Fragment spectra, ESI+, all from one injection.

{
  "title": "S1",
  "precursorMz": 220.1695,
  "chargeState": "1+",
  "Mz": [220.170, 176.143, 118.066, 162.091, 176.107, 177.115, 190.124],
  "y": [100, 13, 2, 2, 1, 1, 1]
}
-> Likely formula C14H21NO ([M+H]+, ion C14H22NO+). Collision energy 27.5.
Peak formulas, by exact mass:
  220.170 C14H22NO+ precursor
  176.143 C12H18N+ loss of C2H4O
  176.107 C11H14NO+ loss of C3H8
  162.091 C10H12NO+ loss of C4H10
  118.066 C8H8N+
Candidates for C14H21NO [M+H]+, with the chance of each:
  4-(4-butylphenyl)morpholine, CCCCc1ccc(N2CCOCC2)cc1: 0.14
  4-[4-(2-methylpropyl)phenyl]morpholine, CC(C)Cc1ccc(N2CCOCC2)cc1: 0.05
  4-[3-(2-methylpropyl)phenyl]morpholine, CC(C)Cc1cccc(N2CCOCC2)c1: 0.04
  something else: 0.77

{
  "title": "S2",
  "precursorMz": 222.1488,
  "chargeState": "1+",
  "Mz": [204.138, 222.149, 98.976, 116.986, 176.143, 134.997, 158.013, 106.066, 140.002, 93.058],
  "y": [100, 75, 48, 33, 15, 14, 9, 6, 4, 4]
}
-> Composition C13H20NO2+; not identified further. Collision energy 27.5.
Peak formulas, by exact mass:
  222.149 C13H20NO2+ precursor
  204.138 C13H18NO+ loss of H2O
  176.143 C12H18N+ loss of CH2O2
  106.066 C7H8N+

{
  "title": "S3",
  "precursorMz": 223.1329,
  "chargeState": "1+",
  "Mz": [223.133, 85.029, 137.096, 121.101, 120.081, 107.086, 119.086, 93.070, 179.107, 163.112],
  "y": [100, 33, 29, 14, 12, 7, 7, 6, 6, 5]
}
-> Level 4: C13H19O3+. Collision energy 27.5.
Peak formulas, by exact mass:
  223.133 C13H19O3+ precursor
  179.107 C11H15O2+ loss of C2H4O
  163.112 C11H15O+ loss of C2H4O2
  137.096 C9H13O+ loss of C4H6O2
  121.101 C9H13+
  119.086 C9H11+
  107.086 C8H11+
  93.070 C7H9+
  85.029 C4H5O2+

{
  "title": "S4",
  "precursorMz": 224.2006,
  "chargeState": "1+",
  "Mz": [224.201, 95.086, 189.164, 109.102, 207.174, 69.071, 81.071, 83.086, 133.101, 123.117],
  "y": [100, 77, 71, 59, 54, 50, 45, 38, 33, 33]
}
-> Composition C14H26NO+; not identified further. Collision energy 27.5.
Peak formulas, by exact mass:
  224.201 C14H26NO+ precursor
  207.174 C14H23O+ loss of NH3
  189.164 C14H21+ loss of H2O + NH3
  123.117 C9H15+
  109.102 C8H13+
  95.086 C7H11+
  83.086 C6H11+
  81.071 C6H9+
  69.071 C5H9+

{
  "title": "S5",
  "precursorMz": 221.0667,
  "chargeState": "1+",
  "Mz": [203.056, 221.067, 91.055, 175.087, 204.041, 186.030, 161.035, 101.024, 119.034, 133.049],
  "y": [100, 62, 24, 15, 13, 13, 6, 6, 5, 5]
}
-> Likely formula C9H8N4O3 ([M+H]+, ion C9H9N4O3+). Collision energy 27.5.
Peak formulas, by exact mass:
  221.067 C9H9N4O3+ precursor
  204.041 C9H6N3O3+ loss of NH3
  203.056 C9H7N4O2+ loss of H2O
  161.035 C8H5N2O2+ loss of CH4N2O
  101.024 C4H5O3+
  91.055 C7H7+
Candidates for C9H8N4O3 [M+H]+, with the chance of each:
  6-propionylpteridine-2,4(1H,3H)-dione, CCC(=O)c1cnc2[nH]c(=O)[nH]c(=O)c2n1: 0.43
  something else: 0.57

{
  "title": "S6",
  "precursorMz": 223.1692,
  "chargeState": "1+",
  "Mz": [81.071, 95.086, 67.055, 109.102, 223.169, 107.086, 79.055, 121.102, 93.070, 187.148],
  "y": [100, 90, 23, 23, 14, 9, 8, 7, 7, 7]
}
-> Composition C14H23O2+; not identified further. Collision energy 27.5.
Peak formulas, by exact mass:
  223.169 C14H23O2+ precursor
  187.148 C14H19+ loss of 2 H2O
  121.102 C9H13+
  109.102 C8H13+
  107.086 C8H11+
  95.086 C7H11+
  93.070 C7H9+
  81.071 C6H9+
  79.055 C6H7+
  67.055 C5H7+

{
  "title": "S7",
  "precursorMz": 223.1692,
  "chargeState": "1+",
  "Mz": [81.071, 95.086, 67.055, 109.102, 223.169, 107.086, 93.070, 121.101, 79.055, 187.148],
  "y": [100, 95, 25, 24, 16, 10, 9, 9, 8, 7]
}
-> Composition C14H23O2+; not identified further. Collision energy 27.5.
Peak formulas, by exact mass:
  223.169 C14H23O2+ precursor
  187.148 C14H19+ loss of 2 H2O
  121.101 C9H13+
  109.102 C8H13+
  107.086 C8H11+
  95.086 C7H11+
  93.070 C7H9+
  81.071 C6H9+
  79.055 C6H7+
  67.055 C5H7+

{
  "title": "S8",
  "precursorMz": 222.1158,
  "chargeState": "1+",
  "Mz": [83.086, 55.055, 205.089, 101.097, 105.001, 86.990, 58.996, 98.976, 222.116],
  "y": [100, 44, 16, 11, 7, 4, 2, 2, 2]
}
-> Composition C9H20NO3S+; not identified further. Collision energy 27.5.
Peak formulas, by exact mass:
  222.116 C9H20NO3S+ precursor
  205.089 C9H17O3S+ loss of NH3
  105.001 C3H5O2S+
  101.097 C6H13O+
  86.990 C3H3OS+
  83.086 C6H11+
  55.055 C4H7+

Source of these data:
Species named by the depositors: Astragalus membranaceus
Mass spectrometer: Q Exactive
Dataset: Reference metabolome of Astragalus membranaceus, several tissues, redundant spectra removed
